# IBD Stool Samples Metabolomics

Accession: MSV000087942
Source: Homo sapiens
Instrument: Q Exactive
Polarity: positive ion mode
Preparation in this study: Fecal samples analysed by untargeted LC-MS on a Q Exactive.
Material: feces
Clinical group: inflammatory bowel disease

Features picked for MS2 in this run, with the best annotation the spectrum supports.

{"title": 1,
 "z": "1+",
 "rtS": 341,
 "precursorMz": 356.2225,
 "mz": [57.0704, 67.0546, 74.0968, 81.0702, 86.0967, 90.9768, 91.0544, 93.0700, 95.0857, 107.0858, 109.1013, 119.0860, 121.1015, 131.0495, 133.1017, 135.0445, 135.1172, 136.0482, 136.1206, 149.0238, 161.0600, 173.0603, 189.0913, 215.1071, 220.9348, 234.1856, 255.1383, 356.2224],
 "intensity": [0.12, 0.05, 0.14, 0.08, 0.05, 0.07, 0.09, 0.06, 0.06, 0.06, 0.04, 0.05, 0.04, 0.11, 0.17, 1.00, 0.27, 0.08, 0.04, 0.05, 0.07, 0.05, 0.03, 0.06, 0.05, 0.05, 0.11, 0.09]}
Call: The ion is C22H30NO3+. Class: Benzodioxoles.
Annotated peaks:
- 356.2224 = precursor
- 255.1383 = C17H19O2+ loss of C5H11NO
- 234.1856 = C15H24NO+ loss of C7H6O2
- 215.1071 = C14H15O2+ loss of C8H15NO
- 173.0603 = C11H9O2+ loss of C11H21NO
- 161.0600 = C10H9O2+ loss of C12H21NO
- 149.0238 = C8H5O3+
- 135.1172 = C10H15+
- 135.0445 = C8H7O2+
- 133.1017 = C10H13+
- 131.0495 = C9H7O+
- 119.0860 = C9H11+
- 109.1013 = C8H13+
- 107.0858 = C8H11+
- 95.0857 = C7H11+
- 93.0700 = C7H9+
- 91.0544 = C7H7+
- 86.0967 = C5H12N+
- 81.0702 = C6H9+
- 74.0968 = C4H12N+
- 67.0546 = C5H7+
- 57.0704 = C4H9+

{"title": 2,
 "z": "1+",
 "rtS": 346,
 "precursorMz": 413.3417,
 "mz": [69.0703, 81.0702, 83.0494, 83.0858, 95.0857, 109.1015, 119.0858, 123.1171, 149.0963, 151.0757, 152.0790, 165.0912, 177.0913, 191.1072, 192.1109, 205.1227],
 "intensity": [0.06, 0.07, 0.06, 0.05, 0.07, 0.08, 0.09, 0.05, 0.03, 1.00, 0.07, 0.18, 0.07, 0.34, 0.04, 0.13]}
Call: The ion is C28H45O2+.
Annotated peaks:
- 205.1227 = C13H17O2+
- 191.1072 = C12H15O2+
- 177.0913 = C11H13O2+
- 165.0912 = C10H13O2+
- 151.0757 = C9H11O2+
- 123.1171 = C9H15+
- 119.0858 = C9H11+
- 109.1015 = C8H13+
- 95.0857 = C7H11+
- 83.0858 = C6H11+
- 83.0494 = C5H7O+
- 81.0702 = C6H9+
- 69.0703 = C5H9+

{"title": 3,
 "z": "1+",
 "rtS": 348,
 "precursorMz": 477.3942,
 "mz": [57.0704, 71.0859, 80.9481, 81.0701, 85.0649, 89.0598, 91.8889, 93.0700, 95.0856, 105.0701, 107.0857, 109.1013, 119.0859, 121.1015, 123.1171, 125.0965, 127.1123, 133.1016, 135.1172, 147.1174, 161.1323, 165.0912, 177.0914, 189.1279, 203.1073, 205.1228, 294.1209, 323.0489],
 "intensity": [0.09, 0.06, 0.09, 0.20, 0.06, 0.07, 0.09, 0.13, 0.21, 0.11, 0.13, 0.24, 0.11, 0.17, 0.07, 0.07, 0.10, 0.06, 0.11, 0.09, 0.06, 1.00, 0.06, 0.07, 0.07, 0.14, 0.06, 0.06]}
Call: The ion is C30H53O4+.
Annotated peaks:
- 205.1228 = C13H17O2+
- 203.1073 = C13H15O2+
- 189.1279 = C13H17O+
- 177.0914 = C11H13O2+
- 165.0912 = C10H13O2+
- 161.1323 = C12H17+
- 147.1174 = C11H15+
- 135.1172 = C10H15+
- 133.1016 = C10H13+
- 127.1123 = C8H15O+
- 125.0965 = C8H13O+
- 123.1171 = C9H15+
- 121.1015 = C9H13+
- 119.0859 = C9H11+
- 109.1013 = C8H13+
- 107.0857 = C8H11+
- 105.0701 = C8H9+
- 95.0856 = C7H11+
- 93.0700 = C7H9+
- 85.0649 = C5H9O+
- 81.0701 = C6H9+
- 71.0859 = C5H11+
- 57.0704 = C4H9+

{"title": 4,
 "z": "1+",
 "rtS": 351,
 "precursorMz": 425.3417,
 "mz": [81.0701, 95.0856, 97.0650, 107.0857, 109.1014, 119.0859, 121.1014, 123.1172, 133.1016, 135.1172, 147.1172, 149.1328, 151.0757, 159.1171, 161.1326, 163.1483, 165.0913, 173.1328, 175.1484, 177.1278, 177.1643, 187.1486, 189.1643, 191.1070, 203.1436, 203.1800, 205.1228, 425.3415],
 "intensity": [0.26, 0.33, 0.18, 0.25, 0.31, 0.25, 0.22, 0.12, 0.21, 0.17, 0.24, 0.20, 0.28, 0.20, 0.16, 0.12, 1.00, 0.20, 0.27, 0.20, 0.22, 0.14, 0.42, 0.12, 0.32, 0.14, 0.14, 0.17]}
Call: Likely formula C29H44O2 ([M+H]+, ion C29H45O2+). Class: Prenol lipids.
Candidates, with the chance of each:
- alpha-Tocotrienol, CC(C)=CCCC(C)=CCCC(C)=CCCC1(C)CCc2c(C)c(O)c(C)c(C)c2O1 as [M+H]+ (0.50)
- C=C(CCC=C(C)CCC=C(C)CCC=C(C)C)CCc1c(C)c(O)c(C)c(C)c1O as [M+H]+ (0.07)
- CC(C)=CCCC(C)=CCCC(C)=CCCC(C)(O)CCc1c(C)c(O)c(C)c(C)c1O as [M+H-H2O]+ (0.05)
- C=CC(=C(C)CCC=C(C)CCCC(C)C)C1(C)CCc2c(C)c(O)c(C)c(C)c2O1 as [M+H]+ (0.04)
- CC(C)=CCCC(C)=CCCC(C)=CCCC(C)(O)CCc1c(C)c(C)c(O)c(O)c1C as [M+H-H2O]+ (0.04)
- other (0.30)
Annotated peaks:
- 425.3415 = precursor
- 205.1228 = C13H17O2+
- 203.1800 = C15H23+
- 203.1436 = C14H19O+
- 191.1070 = C12H15O2+
- 189.1643 = C14H21+
- 187.1486 = C14H19+
- 177.1643 = C13H21+
- 177.1278 = C12H17O+
- 175.1484 = C13H19+
- 173.1328 = C13H17+
- 165.0913 = C10H13O2+
- 163.1483 = C12H19+
- 161.1326 = C12H17+
- 159.1171 = C12H15+
- 151.0757 = C9H11O2+
- 149.1328 = C11H17+
- 147.1172 = C11H15+
- 135.1172 = C10H15+
- 133.1016 = C10H13+
- 123.1172 = C9H15+
- 121.1014 = C9H13+
- 119.0859 = C9H11+
- 109.1014 = C8H13+
- 107.0857 = C8H11+
- 97.0650 = C6H9O+
- 95.0856 = C7H11+
- 81.0701 = C6H9+

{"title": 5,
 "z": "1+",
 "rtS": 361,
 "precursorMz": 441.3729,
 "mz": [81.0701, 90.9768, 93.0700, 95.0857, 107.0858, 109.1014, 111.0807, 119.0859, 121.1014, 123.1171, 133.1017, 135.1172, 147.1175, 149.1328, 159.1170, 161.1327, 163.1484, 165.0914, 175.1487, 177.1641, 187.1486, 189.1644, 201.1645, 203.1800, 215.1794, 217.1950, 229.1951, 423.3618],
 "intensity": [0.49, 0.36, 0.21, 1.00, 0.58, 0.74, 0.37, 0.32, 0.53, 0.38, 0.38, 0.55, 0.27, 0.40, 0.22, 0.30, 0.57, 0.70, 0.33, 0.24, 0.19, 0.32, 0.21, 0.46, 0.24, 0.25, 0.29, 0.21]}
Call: The ion is C30H49O2+.
Annotated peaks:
- 423.3618 = C30H47O+ loss of H2O
- 229.1951 = C17H25+
- 217.1950 = C16H25+
- 215.1794 = C16H23+
- 203.1800 = C15H23+
- 201.1645 = C15H21+
- 189.1644 = C14H21+
- 187.1486 = C14H19+
- 177.1641 = C13H21+
- 175.1487 = C13H19+
- 165.0914 = C10H13O2+
- 163.1484 = C12H19+
- 161.1327 = C12H17+
- 159.1170 = C12H15+
- 149.1328 = C11H17+
- 147.1175 = C11H15+
- 135.1172 = C10H15+
- 133.1017 = C10H13+
- 123.1171 = C9H15+
- 121.1014 = C9H13+
- 119.0859 = C9H11+
- 111.0807 = C7H11O+
- 109.1014 = C8H13+
- 107.0858 = C8H11+
- 95.0857 = C7H11+
- 93.0700 = C7H9+
- 81.0701 = C6H9+

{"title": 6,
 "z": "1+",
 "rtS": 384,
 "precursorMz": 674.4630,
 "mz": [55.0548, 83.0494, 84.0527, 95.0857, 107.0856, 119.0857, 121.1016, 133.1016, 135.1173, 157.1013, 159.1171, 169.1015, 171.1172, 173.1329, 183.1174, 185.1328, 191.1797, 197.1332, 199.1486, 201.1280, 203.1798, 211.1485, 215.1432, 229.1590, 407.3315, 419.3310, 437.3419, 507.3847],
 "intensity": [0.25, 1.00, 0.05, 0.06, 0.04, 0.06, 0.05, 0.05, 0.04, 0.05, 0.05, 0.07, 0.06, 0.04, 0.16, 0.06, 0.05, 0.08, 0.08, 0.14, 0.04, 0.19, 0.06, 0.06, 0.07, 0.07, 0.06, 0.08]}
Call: Likely formula C39H60O8 ([M+NH4]+, ion C39H64NO8+).
Candidates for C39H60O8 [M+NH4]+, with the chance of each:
- CC=CC(=O)OCC12C(O)CC3(C)C(=CCC4C5(C)CCC(O)C(C)(COC(=O)C(C)=CC)C5CCC43C)C1CC(C)(C)C(O)C2O (0.06)
- CC=C(C)C(=O)OC1C(O)C(C)(C)CC2C3=CCC4C5(C)CCC(O)C(C)(C)C5CCC4(C)C3(C)CC(OC(C)=O)C21COC(C)=O (0.05)
- CC=C(C)C(=O)OC1C(OC(C)=O)C2(CO)C(OC(C)=O)CC3(C)C(=CCC4C5(C)CCC(O)C(C)(C)C5CCC43C)C2CC1(C)C (in silico) (0.05)
- CC=C(C)C(=O)OC1C(OC(=O)C(C)=CC)C2(CO)C(CC1(C)C)C1=CCC3C4(C)CCC(O)C(C)C4CCC3(C)C1(C)C(O)C2O (0.03)
- other (0.81)
Annotated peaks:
- 507.3847 = C34H51O3+ loss of C5H13NO5
- 437.3419 = C30H45O2+
- 419.3310 = C30H43O+
- 407.3315 = C29H43O+
- 229.1590 = C16H21O+
- 215.1432 = C15H19O+
- 211.1485 = C16H19+
- 203.1798 = C15H23+
- 201.1280 = C14H17O+
- 199.1486 = C15H19+
- 197.1332 = C15H17+
- 191.1797 = C14H23+
- 185.1328 = C14H17+
- 183.1174 = C14H15+
- 171.1172 = C13H15+
- 169.1015 = C13H13+
- 159.1171 = C12H15+
- 157.1013 = C12H13+
- 135.1173 = C10H15+
- 133.1016 = C10H13+
- 121.1016 = C9H13+
- 119.0857 = C9H11+
- 95.0857 = C7H11+
- 83.0494 = C5H7O+
- 55.0548 = C4H7+

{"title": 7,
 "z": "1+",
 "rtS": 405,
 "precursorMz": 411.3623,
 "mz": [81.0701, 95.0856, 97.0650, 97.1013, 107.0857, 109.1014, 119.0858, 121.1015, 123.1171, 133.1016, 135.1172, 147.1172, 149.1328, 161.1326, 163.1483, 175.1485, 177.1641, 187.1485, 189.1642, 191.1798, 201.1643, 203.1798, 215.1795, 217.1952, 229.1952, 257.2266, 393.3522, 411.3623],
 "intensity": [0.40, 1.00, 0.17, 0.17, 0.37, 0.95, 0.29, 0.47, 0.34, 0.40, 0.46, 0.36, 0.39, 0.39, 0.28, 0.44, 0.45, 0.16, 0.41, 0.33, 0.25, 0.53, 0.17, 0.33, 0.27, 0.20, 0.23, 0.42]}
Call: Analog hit: Beta-Boswellic acid | CC1CCC2(C)CCC3(C)C(=CCC4C5(C)CCC(O)C(C)(C(=O)O)C5CCC43C)C2C1C | [M+H-H2O]+ | delta -27.9949 | -CO. That gives C29H47O+. The formula is firmer than the structure.
Annotated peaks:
- 411.3623 = precursor
- 217.1952 = C16H25+ loss of C13H22O
- 215.1795 = C16H23+ loss of C13H24O
- 203.1798 = C15H23+
- 201.1643 = C15H21+
- 191.1798 = C14H23+
- 189.1642 = C14H21+
- 187.1485 = C14H19+
- 177.1641 = C13H21+
- 175.1485 = C13H19+
- 163.1483 = C12H19+
- 161.1326 = C12H17+
- 149.1328 = C11H17+
- 147.1172 = C11H15+
- 135.1172 = C10H15+
- 133.1016 = C10H13+
- 123.1171 = C9H15+
- 121.1015 = C9H13+
- 119.0858 = C9H11+
- 109.1014 = C8H13+
- 107.0857 = C8H11+
- 95.0856 = C7H11+
- 81.0701 = C6H9+

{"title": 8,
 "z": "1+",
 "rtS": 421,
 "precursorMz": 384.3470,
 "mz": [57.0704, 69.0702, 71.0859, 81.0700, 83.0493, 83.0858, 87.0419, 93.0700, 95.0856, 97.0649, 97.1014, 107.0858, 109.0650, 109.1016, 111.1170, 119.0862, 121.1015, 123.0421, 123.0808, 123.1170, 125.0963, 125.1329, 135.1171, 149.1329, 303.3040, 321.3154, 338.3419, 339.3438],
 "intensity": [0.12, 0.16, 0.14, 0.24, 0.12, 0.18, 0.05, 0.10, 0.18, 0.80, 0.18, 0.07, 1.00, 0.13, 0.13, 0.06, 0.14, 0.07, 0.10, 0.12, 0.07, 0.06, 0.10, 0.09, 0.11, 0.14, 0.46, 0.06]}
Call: Likely formula C23H45NO3 ([M+H]+, ion C23H46NO3+).
Candidates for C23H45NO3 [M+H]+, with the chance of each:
- 23-amino-23-oxotricosanoic acid, NC(=O)CCCCCCCCCCCCCCCCCCCCCC(=O)O (0.10)
- other (0.90)
Annotated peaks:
- 338.3419 = C22H44NO+ loss of CH2O2
- 321.3154 = C22H41O+ loss of CH5NO2
- 149.1329 = C11H17+
- 135.1171 = C10H15+
- 125.1329 = C9H17+
- 125.0963 = C8H13O+
- 123.1170 = C9H15+
- 123.0808 = C8H11O+
- 121.1015 = C9H13+
- 119.0862 = C9H11+
- 111.1170 = C8H15+
- 109.1016 = C8H13+
- 109.0650 = C7H9O+
- 107.0858 = C8H11+
- 97.1014 = C7H13+
- 97.0649 = C6H9O+
- 95.0856 = C7H11+
- 93.0700 = C7H9+
- 83.0858 = C6H11+
- 83.0493 = C5H7O+
- 81.0700 = C6H9+
- 71.0859 = C5H11+
- 69.0702 = C5H9+
- 57.0704 = C4H9+

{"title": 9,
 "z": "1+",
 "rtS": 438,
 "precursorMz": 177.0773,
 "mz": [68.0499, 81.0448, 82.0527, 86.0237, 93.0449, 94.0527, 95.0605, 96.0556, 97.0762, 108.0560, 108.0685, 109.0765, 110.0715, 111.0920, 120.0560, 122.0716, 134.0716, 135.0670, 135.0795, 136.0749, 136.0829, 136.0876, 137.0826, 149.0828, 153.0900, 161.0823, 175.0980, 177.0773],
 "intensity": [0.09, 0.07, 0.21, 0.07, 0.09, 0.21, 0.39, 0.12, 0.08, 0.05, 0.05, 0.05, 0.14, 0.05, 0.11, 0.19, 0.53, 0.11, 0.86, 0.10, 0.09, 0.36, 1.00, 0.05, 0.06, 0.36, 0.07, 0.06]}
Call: Best ion formula, uncertain: C8H9N4O+.
Annotated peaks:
- 177.0773 = precursor
- 149.0828 = C7H9N4+ loss of CO
- 135.0795 = C7H9N3+•
- 135.0670 = C6H7N4+ loss of C2H2O
- 134.0716 = C7H8N3+ loss of HNCO
- 122.0716 = C6H8N3+ loss of C2HNO
- 120.0560 = C6H6N3+ loss of C2H3NO
- 110.0715 = C5H8N3+ loss of C3HNO
- 109.0765 = C6H9N2+ loss of C2N2O
- 108.0560 = C5H6N3+ loss of C3H3NO
- 96.0556 = C4H6N3+ loss of C4H3NO
- 95.0605 = C5H7N2+ loss of C3H2N2O
- 94.0527 = C5H6N2+•
- 93.0449 = C5H5N2+ loss of C3H4N2O
- 81.0448 = C4H5N2+ loss of C4H4N2O
- 68.0499 = C4H6N+ loss of C4H3N3O

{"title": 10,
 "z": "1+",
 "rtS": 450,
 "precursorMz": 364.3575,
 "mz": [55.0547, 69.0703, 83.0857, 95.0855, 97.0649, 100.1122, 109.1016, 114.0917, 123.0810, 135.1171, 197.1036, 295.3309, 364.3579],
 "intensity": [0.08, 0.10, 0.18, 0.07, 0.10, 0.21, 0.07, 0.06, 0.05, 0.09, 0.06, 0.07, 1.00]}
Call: Likely formula C24H45NO ([M+H]+, ion C24H46NO+).
Annotated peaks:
- 364.3579 = precursor
- 135.1171 = C10H15+
- 123.0810 = C8H11O+
- 114.0917 = C6H12NO+
- 109.1016 = C8H13+
- 100.1122 = C6H14N+
- 97.0649 = C6H9O+
- 95.0855 = C7H11+
- 83.0857 = C6H11+
- 69.0703 = C5H9+
- 55.0547 = C4H7+

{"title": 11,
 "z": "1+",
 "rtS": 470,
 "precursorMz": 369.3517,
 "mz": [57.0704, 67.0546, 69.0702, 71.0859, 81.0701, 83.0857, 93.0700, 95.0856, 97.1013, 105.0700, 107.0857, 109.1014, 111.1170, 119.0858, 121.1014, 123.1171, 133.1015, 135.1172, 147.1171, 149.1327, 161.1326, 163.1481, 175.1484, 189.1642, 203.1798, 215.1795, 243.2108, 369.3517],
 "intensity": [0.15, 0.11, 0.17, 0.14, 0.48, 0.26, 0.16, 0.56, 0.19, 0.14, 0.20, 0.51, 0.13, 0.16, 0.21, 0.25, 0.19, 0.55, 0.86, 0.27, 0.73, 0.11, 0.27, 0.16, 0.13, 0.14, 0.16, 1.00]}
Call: The ion is C27H45+.
Annotated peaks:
- 369.3517 = precursor
- 243.2108 = C18H27+ loss of C9H18
- 215.1795 = C16H23+ loss of C11H22
- 203.1798 = C15H23+ loss of C12H22
- 189.1642 = C14H21+ loss of C13H24
- 175.1484 = C13H19+ loss of C14H26
- 163.1481 = C12H19+
- 161.1326 = C12H17+
- 149.1327 = C11H17+
- 147.1171 = C11H15+
- 135.1172 = C10H15+
- 133.1015 = C10H13+
- 123.1171 = C9H15+
- 121.1014 = C9H13+
- 119.0858 = C9H11+
- 111.1170 = C8H15+
- 109.1014 = C8H13+
- 107.0857 = C8H11+
- 105.0700 = C8H9+
- 97.1013 = C7H13+
- 95.0856 = C7H11+
- 93.0700 = C7H9+
- 83.0857 = C6H11+
- 81.0701 = C6H9+
- 71.0859 = C5H11+
- 69.0702 = C5H9+
- 67.0546 = C5H7+
- 57.0704 = C4H9+

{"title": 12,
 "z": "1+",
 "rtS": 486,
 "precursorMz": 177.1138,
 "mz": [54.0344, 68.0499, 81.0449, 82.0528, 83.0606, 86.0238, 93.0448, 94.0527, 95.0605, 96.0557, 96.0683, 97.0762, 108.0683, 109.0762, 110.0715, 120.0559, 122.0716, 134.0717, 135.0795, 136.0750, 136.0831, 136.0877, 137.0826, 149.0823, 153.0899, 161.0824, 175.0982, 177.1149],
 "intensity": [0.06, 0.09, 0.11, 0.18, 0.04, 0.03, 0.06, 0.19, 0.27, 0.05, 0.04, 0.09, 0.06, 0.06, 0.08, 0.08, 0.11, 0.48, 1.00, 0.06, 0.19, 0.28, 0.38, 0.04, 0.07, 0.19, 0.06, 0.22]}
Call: The ion is C9H13N4+. This ion alone may not settle the call.
Annotated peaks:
- 177.1149 = precursor
- 161.0824 = C8H9N4+ loss of CH4
- 137.0826 = C6H9N4+ loss of C3H4
- 136.0877 = C7H10N3+ loss of C2H3N
- 135.0795 = C7H9N3+•
- 134.0717 = C7H8N3+ loss of C2H5N
- 122.0716 = C6H8N3+ loss of C3H5N
- 120.0559 = C6H6N3+ loss of C3H7N
- 110.0715 = C5H8N3+ loss of C4H5N
- 109.0762 = C6H9N2+ loss of C3H4N2
- 97.0762 = C5H9N2+ loss of C4H4N2
- 95.0605 = C5H7N2+ loss of C4H6N2
- 94.0527 = C5H6N2+•
- 93.0448 = C5H5N2+ loss of C4H8N2
- 83.0606 = C4H7N2+ loss of C5H6N2
- 81.0449 = C4H5N2+ loss of C5H8N2
- 68.0499 = C4H6N+ loss of C5H7N3
- 54.0344 = C3H4N+ loss of C6H9N3
